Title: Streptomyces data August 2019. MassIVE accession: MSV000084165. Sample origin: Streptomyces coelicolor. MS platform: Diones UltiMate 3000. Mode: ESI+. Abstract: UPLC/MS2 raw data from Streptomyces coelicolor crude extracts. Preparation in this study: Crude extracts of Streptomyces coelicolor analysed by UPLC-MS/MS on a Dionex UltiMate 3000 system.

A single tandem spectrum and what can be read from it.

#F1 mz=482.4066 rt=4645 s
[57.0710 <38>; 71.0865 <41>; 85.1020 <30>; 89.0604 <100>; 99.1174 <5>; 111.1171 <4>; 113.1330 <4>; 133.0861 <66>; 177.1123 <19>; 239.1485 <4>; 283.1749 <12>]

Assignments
F1 (482.4066): Ion C25H56NO7+, likely [M+NH4]+ of C25H52O7; structure open. Likely class: Organooxygen compounds.
Peak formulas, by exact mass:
- 57.0710 C4H9+
- 71.0865 C5H11+
- 85.1020 C6H13+
- 99.1174 C7H15+
- 111.1171 C8H15+
- 113.1330 C8H17+
Candidates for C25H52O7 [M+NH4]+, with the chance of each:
- CCCCCCCCCCCCCOCCOCCOCCOCCOCCOCCO 30%
- CC(C)CCCCCCCCCCOCCOCCOCCOCCOCCOCCO 11%
- none of these 59%
